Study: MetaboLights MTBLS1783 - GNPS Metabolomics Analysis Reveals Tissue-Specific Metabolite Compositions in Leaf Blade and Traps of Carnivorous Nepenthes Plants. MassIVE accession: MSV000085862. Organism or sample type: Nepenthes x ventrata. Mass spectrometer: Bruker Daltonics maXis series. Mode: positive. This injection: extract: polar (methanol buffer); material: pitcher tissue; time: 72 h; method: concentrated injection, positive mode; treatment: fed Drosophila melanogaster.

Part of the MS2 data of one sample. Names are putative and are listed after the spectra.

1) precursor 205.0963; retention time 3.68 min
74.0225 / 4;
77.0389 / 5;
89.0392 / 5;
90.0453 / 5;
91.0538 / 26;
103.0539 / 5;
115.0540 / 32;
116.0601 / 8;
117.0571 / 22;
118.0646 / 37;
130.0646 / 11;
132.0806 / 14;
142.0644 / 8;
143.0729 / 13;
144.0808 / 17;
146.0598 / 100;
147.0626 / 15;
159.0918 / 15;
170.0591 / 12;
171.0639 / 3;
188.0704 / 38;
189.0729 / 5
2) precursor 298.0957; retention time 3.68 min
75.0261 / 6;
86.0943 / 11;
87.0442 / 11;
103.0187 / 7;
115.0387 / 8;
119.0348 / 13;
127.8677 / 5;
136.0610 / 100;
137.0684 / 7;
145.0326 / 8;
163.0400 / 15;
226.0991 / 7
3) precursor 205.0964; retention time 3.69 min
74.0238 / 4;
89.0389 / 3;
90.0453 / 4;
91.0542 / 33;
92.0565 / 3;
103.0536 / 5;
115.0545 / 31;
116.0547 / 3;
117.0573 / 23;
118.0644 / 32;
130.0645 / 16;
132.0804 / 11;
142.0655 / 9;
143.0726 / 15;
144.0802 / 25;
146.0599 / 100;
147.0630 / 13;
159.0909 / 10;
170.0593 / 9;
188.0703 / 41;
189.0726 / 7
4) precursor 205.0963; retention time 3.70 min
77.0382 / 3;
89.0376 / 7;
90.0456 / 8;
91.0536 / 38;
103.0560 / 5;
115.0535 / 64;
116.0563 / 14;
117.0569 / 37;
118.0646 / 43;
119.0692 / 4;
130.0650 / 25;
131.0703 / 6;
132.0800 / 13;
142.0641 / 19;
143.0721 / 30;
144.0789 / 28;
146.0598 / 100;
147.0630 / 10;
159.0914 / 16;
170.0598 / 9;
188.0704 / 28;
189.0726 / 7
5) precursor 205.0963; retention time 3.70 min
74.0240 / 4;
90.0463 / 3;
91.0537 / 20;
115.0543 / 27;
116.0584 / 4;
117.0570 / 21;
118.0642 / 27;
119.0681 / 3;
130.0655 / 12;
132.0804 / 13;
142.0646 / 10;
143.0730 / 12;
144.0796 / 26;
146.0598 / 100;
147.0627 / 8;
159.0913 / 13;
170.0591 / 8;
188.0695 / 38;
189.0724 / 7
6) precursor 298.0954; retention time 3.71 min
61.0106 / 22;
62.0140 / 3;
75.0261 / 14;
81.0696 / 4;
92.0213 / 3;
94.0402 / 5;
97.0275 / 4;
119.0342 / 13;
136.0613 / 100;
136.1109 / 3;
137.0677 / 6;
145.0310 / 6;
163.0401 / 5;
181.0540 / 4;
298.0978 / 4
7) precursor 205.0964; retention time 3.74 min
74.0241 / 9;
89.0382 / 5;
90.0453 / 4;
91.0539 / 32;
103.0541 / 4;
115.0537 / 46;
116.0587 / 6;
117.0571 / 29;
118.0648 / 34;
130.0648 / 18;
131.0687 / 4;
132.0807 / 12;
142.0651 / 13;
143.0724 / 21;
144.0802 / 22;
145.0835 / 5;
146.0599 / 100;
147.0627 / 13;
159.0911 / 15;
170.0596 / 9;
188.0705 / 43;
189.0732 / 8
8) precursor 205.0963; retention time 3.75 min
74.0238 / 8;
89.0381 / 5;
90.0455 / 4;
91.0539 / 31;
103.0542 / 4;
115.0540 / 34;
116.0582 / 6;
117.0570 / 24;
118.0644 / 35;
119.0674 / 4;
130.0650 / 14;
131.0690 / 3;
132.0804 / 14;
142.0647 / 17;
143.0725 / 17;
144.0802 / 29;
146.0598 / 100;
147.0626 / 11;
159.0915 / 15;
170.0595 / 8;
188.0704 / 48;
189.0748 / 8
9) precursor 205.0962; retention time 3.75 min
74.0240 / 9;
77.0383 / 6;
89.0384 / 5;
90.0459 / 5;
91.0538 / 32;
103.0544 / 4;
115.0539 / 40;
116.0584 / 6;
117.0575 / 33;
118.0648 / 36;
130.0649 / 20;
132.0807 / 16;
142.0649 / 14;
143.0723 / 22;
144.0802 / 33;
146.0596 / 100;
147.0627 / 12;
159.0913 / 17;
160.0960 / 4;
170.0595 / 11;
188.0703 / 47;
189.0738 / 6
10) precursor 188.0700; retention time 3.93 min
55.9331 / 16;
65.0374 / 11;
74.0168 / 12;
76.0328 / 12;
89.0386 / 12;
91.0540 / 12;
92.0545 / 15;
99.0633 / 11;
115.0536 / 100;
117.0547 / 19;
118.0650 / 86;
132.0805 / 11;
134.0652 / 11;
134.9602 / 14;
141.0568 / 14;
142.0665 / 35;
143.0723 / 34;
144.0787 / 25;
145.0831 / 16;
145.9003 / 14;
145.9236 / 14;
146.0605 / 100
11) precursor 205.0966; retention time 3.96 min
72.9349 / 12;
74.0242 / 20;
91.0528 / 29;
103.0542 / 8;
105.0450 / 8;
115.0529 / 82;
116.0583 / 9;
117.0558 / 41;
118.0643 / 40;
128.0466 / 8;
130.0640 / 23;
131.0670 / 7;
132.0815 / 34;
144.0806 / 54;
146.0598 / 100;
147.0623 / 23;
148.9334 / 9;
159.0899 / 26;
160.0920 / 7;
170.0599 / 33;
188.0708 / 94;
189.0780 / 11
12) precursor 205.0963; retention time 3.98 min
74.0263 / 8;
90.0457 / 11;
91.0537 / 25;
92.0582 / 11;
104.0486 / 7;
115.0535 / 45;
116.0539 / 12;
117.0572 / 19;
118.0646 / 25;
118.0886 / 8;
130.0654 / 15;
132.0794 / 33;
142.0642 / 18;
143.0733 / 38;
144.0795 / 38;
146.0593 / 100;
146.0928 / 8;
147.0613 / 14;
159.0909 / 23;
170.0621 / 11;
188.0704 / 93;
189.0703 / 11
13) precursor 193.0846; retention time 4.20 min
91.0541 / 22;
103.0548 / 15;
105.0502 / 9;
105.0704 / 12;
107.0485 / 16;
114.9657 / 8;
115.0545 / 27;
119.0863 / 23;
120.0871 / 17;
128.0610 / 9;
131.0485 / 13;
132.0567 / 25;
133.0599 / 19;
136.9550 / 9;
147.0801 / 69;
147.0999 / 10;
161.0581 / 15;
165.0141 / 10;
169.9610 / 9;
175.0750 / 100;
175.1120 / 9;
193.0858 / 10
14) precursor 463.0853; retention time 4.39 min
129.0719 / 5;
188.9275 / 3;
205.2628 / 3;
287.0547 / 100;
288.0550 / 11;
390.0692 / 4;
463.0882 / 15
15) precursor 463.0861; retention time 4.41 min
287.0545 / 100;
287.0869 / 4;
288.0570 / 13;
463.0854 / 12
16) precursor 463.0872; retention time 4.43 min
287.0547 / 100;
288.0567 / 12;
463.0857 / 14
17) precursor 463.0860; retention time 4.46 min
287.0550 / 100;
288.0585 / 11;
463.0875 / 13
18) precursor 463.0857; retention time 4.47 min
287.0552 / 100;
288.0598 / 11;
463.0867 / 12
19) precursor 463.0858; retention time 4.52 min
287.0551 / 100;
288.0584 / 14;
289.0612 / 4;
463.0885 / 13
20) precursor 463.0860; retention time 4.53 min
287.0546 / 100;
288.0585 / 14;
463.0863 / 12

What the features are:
1 (205.0963): Tryptophan, C11H12N2O2, [M+H]+, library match (level 2). SMILES NC(Cc1c[nH]c2ccccc12)C(=O)O.
Peak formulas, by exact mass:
m/z 91.0538 C7H7+
m/z 115.0540 C9H7+ (C2H6N2O2 lost)
m/z 117.0571 C8H7N+•
m/z 118.0646 C8H8N+ (piece *c1c[nH]c2ccccc12)
m/z 130.0646 C9H8N+ indolylmethyl (quinolinium)
m/z 132.0806 C9H10N+ (piece *Cc1c[nH]c2ccccc12)
m/z 142.0644 C10H8N+ (CH5NO2 lost)
m/z 143.0729 C10H9N+•
m/z 144.0808 C10H10N+ (CH3NO2 lost)
m/z 146.0598 C9H8NO+ (C2H5NO lost)
m/z 159.0918 C10H11N2+ tryptophan immonium
m/z 170.0591 C11H8NO+ (H2O + NH3 lost)
m/z 188.0704 C11H10NO2+ (NH3 lost)
2 (298.0957): Likely formula C11H15N5O3S ([M+H]+, ion C11H16N5O3S+). Confidence 0.95.
Candidates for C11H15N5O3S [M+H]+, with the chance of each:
5'-methylthioadenosine, CSCC1OC(n2cnc3c(N)ncnc32)C(O)C1O 30%
other 70%
Peak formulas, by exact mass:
m/z 75.0261 C3H7S+
m/z 87.0442 C4H7O2+
m/z 115.0387 C5H7O3+
m/z 119.0348 C5H3N4+
m/z 136.0610 C5H6N5+
m/z 226.0991 C10H16N3OS+ (CN2O2 lost)
3 (205.0964): Tryptophan, C11H12N2O2, [M+H]+, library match (level 2). SMILES NC(Cc1c[nH]c2ccccc12)C(=O)O.
Peak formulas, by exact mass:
m/z 91.0542 C7H7+
m/z 115.0545 C9H7+ (C2H6N2O2 lost)
m/z 117.0573 C8H7N+•
m/z 118.0644 C8H8N+ (piece *c1c[nH]c2ccccc12)
m/z 130.0645 C9H8N+ indolylmethyl (quinolinium)
m/z 132.0804 C9H10N+ (piece *Cc1c[nH]c2ccccc12)
m/z 142.0655 C10H8N+ (CH5NO2 lost)
m/z 143.0726 C10H9N+•
m/z 144.0802 C10H10N+ (CH3NO2 lost)
m/z 146.0599 C9H8NO+ (C2H5NO lost)
m/z 159.0909 C10H11N2+ tryptophan immonium
m/z 170.0593 C11H8NO+ (H2O + NH3 lost)
m/z 188.0703 C11H10NO2+ (NH3 lost)
4 (205.0963): Neutral formula C11H12N2O2 ([M+H]+); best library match Tryptophan, SMILES c12ccccc1c(CC(N)C(=O)O)c[nH]2.
Peak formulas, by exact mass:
m/z 91.0536 C7H7+
m/z 115.0535 C9H7+ (C2H6N2O2 lost)
m/z 117.0569 C8H7N+•
m/z 118.0646 C8H8N+ (piece *c1c[nH]c2ccccc12)
m/z 130.0650 C9H8N+ indolylmethyl (quinolinium)
m/z 132.0800 C9H10N+ (piece *Cc1c[nH]c2ccccc12)
m/z 142.0641 C10H8N+ (CH5NO2 lost)
m/z 143.0721 C10H9N+•
m/z 146.0598 C9H8NO+ (C2H5NO lost)
m/z 159.0914 C10H11N2+ tryptophan immonium
m/z 170.0598 C11H8NO+ (H2O + NH3 lost)
m/z 188.0704 C11H10NO2+ (NH3 lost)
5 (205.0963): Tryptophan, C11H12N2O2, [M+H]+, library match (level 2). SMILES NC(Cc1c[nH]c2ccccc12)C(=O)O.
Peak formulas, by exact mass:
m/z 91.0537 C7H7+
m/z 115.0543 C9H7+ (C2H6N2O2 lost)
m/z 117.0570 C8H7N+•
m/z 118.0642 C8H8N+ (piece *c1c[nH]c2ccccc12)
m/z 130.0655 C9H8N+ indolylmethyl (quinolinium)
m/z 132.0804 C9H10N+ (piece *Cc1c[nH]c2ccccc12)
m/z 142.0646 C10H8N+ (CH5NO2 lost)
m/z 143.0730 C10H9N+•
m/z 144.0796 C10H10N+ (CH3NO2 lost)
m/z 146.0598 C9H8NO+ (C2H5NO lost)
m/z 159.0913 C10H11N2+ tryptophan immonium
m/z 170.0591 C11H8NO+ (H2O + NH3 lost)
m/z 188.0695 C11H10NO2+ (NH3 lost)
6 (298.0954): [M+H]+ of C11H15N5O3S. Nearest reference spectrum 5'-methylthioadenosine, CSCC1OC(n2cnc3c(N)ncnc32)C(O)C1O; the fit is partial, so an isomer is as likely.
Peak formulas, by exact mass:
m/z 61.0106 C2H5S+
m/z 75.0261 C3H7S+
m/z 97.0275 C5H5O2+
m/z 119.0342 C5H3N4+
m/z 136.0613 C5H6N5+
m/z 298.0978 precursor
7 (205.0964): Neutral formula C11H12N2O2 ([M+H]+); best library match Tryptophan, SMILES NC(Cc1c[nH]c2ccccc12)C(=O)O.
Peak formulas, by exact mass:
m/z 91.0539 C7H7+
m/z 115.0537 C9H7+ (C2H6N2O2 lost)
m/z 117.0571 C8H7N+•
m/z 118.0648 C8H8N+ (piece *c1c[nH]c2ccccc12)
m/z 130.0648 C9H8N+ indolylmethyl (quinolinium)
m/z 132.0807 C9H10N+ (piece *Cc1c[nH]c2ccccc12)
m/z 142.0651 C10H8N+ (CH5NO2 lost)
m/z 143.0724 C10H9N+•
m/z 144.0802 C10H10N+ (CH3NO2 lost)
m/z 146.0599 C9H8NO+ (C2H5NO lost)
m/z 159.0911 C10H11N2+ tryptophan immonium
m/z 170.0596 C11H8NO+ (H2O + NH3 lost)
m/z 188.0705 C11H10NO2+ (NH3 lost)
8 (205.0963): Putatively Tryptophan (C11H12N2O2, [M+H]+): c1ccc2[nH]cc(CC(N)C(=O)O)c2c1.
Peak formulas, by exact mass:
m/z 91.0539 C7H7+
m/z 115.0540 C9H7+ (C2H6N2O2 lost)
m/z 117.0570 C8H7N+•
m/z 118.0644 C8H8N+ (piece *c1c[nH]c2ccccc12)
m/z 130.0650 C9H8N+ indolylmethyl (quinolinium)
m/z 132.0804 C9H10N+ (piece *Cc1c[nH]c2ccccc12)
m/z 142.0647 C10H8N+ (CH5NO2 lost)
m/z 143.0725 C10H9N+•
m/z 144.0802 C10H10N+ (CH3NO2 lost)
m/z 146.0598 C9H8NO+ (C2H5NO lost)
m/z 159.0915 C10H11N2+ tryptophan immonium
m/z 170.0595 C11H8NO+ (H2O + NH3 lost)
m/z 188.0704 C11H10NO2+ (NH3 lost)
9 (205.0962): [M+H]+, C11H12N2O2, NC(Cc1c[nH]c2ccccc12)C(=O)O, Tryptophan [level 2].
Peak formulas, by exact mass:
m/z 91.0538 C7H7+
m/z 115.0539 C9H7+ (C2H6N2O2 lost)
m/z 117.0575 C8H7N+•
m/z 118.0648 C8H8N+ (piece *c1c[nH]c2ccccc12)
m/z 130.0649 C9H8N+ indolylmethyl (quinolinium)
m/z 132.0807 C9H10N+ (piece *Cc1c[nH]c2ccccc12)
m/z 142.0649 C10H8N+ (CH5NO2 lost)
m/z 143.0723 C10H9N+•
m/z 144.0802 C10H10N+ (CH3NO2 lost)
m/z 146.0596 C9H8NO+ (C2H5NO lost)
m/z 159.0913 C10H11N2+ tryptophan immonium
m/z 170.0595 C11H8NO+ (H2O + NH3 lost)
m/z 188.0703 C11H10NO2+ (NH3 lost)
10 (188.0700): Composition C11H10NO2+; not identified further. Confidence 1.00.
Peak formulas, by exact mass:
m/z 65.0374 C5H5+
m/z 89.0386 C7H5+ (C4H5NO2 lost)
m/z 91.0540 C7H7+ (C4H3NO2 lost)
m/z 115.0536 C9H7+ (C2H3NO2 lost)
m/z 118.0650 C8H8N+ (C3H2O2 lost)
m/z 132.0805 C9H10N+ (C2O2 lost)
m/z 141.0568 C10H7N+•
m/z 143.0723 C10H9N+•
m/z 146.0605 C9H8NO+ (C2H2O lost)
11 (205.0966): Formula C11H12N2O2, ion [M+H]+. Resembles Tryptophan (c1[nH]c2ccccc2c1CC(N)C(=O)O) but not peak for peak; possibly an isomer.
Peak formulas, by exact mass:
m/z 115.0529 C9H7+ (C2H6N2O2 lost)
m/z 118.0643 C8H8N+ (C3H5NO2 lost)
m/z 130.0640 C9H8N+ (C2H5NO2 lost)
m/z 144.0806 C10H10N+ (CH3NO2 lost)
m/z 146.0598 C9H8NO+ (C2H5NO lost)
m/z 170.0599 C11H8NO+ (H2O + NH3 lost)
m/z 188.0708 C11H10NO2+ (NH3 lost)
12 (205.0963): Likely formula C11H12N2O2 ([M+H]+, ion C11H13N2O2+). Confidence 1.00.
Candidates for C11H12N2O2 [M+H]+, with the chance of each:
Tryptophan, NC(Cc1c[nH]c2ccccc12)C(=O)O 30%
other 70%
Peak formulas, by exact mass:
m/z 90.0457 C7H6+•
m/z 91.0537 C7H7+
m/z 104.0486 C7H6N+
m/z 115.0535 C9H7+ (C2H6N2O2 lost)
m/z 117.0572 C8H7N+•
m/z 118.0646 C8H8N+ (C3H5NO2 lost)
m/z 130.0654 C9H8N+ (C2H5NO2 lost)
m/z 132.0794 C9H10N+ (C2H3NO2 lost)
m/z 142.0642 C10H8N+ (CH5NO2 lost)
m/z 143.0733 C10H9N+•
m/z 144.0795 C10H10N+ (CH3NO2 lost)
m/z 146.0593 C9H8NO+ (C2H5NO lost)
m/z 159.0909 C10H11N2+ (CH2O2 lost)
m/z 188.0704 C11H10NO2+ (NH3 lost)
13 (193.0846): Likely formula C11H12O3 ([M+H]+, ion C11H13O3+). Confidence 0.93.
Peak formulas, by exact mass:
m/z 91.0541 C7H7+
m/z 103.0548 C8H7+ (C3H6O3 lost)
m/z 105.0704 C8H9+ (C3H4O3 lost)
m/z 107.0485 C7H7O+ (C4H6O2 lost)
m/z 115.0545 C9H7+ (C2H6O3 lost)
m/z 131.0485 C9H7O+ (C2H6O2 lost)
m/z 132.0567 C9H8O+•
m/z 147.0801 C10H11O+ (CH2O2 lost)
m/z 175.0750 C11H11O2+ (H2O lost)
m/z 193.0858 precursor
14 (463.0853): Composition C21H19O12+; not identified further.
Candidates, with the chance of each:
O=C(O)C1OC(Oc2cc3c(O)cc(O)cc3[o+]c2-c2ccc(O)c(O)c2)C(O)C(O)C1O as [M]+ 10%
O=C(O)C1OC(Oc2cc(O)c3cc(O)c(-c4ccc(O)c(O)c4)[o+]c3c2)C(O)C(O)C1O as [M]+ 5%
Luteolin 7-glucuronide, O=C(O)C1OC(Oc2cc(O)c3c(=O)cc(-c4ccc(O)c(O)c4)oc3c2)C(O)C(O)C1O as [M+H]+ 4%
other 81%
Peak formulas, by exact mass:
m/z 287.0547 C15H11O6+
m/z 463.0882 precursor
15 (463.0861): Composition C21H19O12+; not identified further. Class: Flavonoids.
Candidates, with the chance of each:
O=C(O)C1OC(Oc2cc3c(O)cc(O)cc3[o+]c2-c2ccc(O)c(O)c2)C(O)C(O)C1O as [M]+ 10%
O=C(O)C1OC(Oc2cc(O)c3cc(O)c(-c4ccc(O)c(O)c4)[o+]c3c2)C(O)C(O)C1O as [M]+ 5%
Luteolin 7-glucuronide, O=C(O)C1OC(Oc2cc(O)c3c(=O)cc(-c4ccc(O)c(O)c4)oc3c2)C(O)C(O)C1O as [M+H]+ 4%
other 81%
Peak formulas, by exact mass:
m/z 287.0545 C15H11O6+
m/z 463.0854 precursor
16 (463.0872): Composition C21H19O12+; not identified further.
Candidates, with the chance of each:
O=C(O)C1OC(Oc2cc3c(O)cc(O)cc3[o+]c2-c2ccc(O)c(O)c2)C(O)C(O)C1O as [M]+ 10%
O=C(O)C1OC(Oc2cc(O)c3cc(O)c(-c4ccc(O)c(O)c4)[o+]c3c2)C(O)C(O)C1O as [M]+ 5%
Luteolin 7-glucuronide, O=C(O)C1OC(Oc2cc(O)c3c(=O)cc(-c4ccc(O)c(O)c4)oc3c2)C(O)C(O)C1O as [M+H]+ 4%
other 81%
Peak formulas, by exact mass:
m/z 287.0547 C15H11O6+
m/z 463.0857 precursor
17 (463.0860): Composition C21H19O12+; not identified further. Class: Flavonoids.
Candidates, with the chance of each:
O=C(O)C1OC(Oc2cc3c(O)cc(O)cc3[o+]c2-c2ccc(O)c(O)c2)C(O)C(O)C1O as [M]+ 10%
O=C(O)C1OC(Oc2cc(O)c3cc(O)c(-c4ccc(O)c(O)c4)[o+]c3c2)C(O)C(O)C1O as [M]+ 5%
Luteolin 7-glucuronide, O=C(O)C1OC(Oc2cc(O)c3c(=O)cc(-c4ccc(O)c(O)c4)oc3c2)C(O)C(O)C1O as [M+H]+ 4%
other 81%
Peak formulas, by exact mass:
m/z 287.0550 C15H11O6+
m/z 463.0875 precursor
18 (463.0857): Composition C21H19O12+; not identified further. Class: Flavonoids. Confidence 0.99.
Candidates, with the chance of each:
O=C(O)C1OC(Oc2cc3c(O)cc(O)cc3[o+]c2-c2ccc(O)c(O)c2)C(O)C(O)C1O as [M]+ 10%
O=C(O)C1OC(Oc2cc(O)c3cc(O)c(-c4ccc(O)c(O)c4)[o+]c3c2)C(O)C(O)C1O as [M]+ 5%
Luteolin 7-glucuronide, O=C(O)C1OC(Oc2cc(O)c3c(=O)cc(-c4ccc(O)c(O)c4)oc3c2)C(O)C(O)C1O as [M+H]+ 4%
other 81%
Peak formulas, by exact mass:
m/z 287.0552 C15H11O6+
m/z 463.0867 precursor
19 (463.0858): Composition C21H19O12+; not identified further. Class: Flavonoids. Confidence 0.99.
Candidates, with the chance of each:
O=C(O)C1OC(Oc2cc3c(O)cc(O)cc3[o+]c2-c2ccc(O)c(O)c2)C(O)C(O)C1O as [M]+ 10%
O=C(O)C1OC(Oc2cc(O)c3cc(O)c(-c4ccc(O)c(O)c4)[o+]c3c2)C(O)C(O)C1O as [M]+ 5%
Luteolin 7-glucuronide, O=C(O)C1OC(Oc2cc(O)c3c(=O)cc(-c4ccc(O)c(O)c4)oc3c2)C(O)C(O)C1O as [M+H]+ 4%
other 81%
Peak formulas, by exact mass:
m/z 287.0551 C15H11O6+
m/z 463.0885 precursor
20 (463.0860): Composition C21H19O12+; not identified further.
Candidates, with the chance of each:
O=C(O)C1OC(Oc2cc3c(O)cc(O)cc3[o+]c2-c2ccc(O)c(O)c2)C(O)C(O)C1O as [M]+ 10%
O=C(O)C1OC(Oc2cc(O)c3cc(O)c(-c4ccc(O)c(O)c4)[o+]c3c2)C(O)C(O)C1O as [M]+ 5%
Luteolin 7-glucuronide, O=C(O)C1OC(Oc2cc(O)c3c(=O)cc(-c4ccc(O)c(O)c4)oc3c2)C(O)C(O)C1O as [M+H]+ 4%
other 81%
Peak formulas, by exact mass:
m/z 287.0546 C15H11O6+
m/z 463.0863 precursor
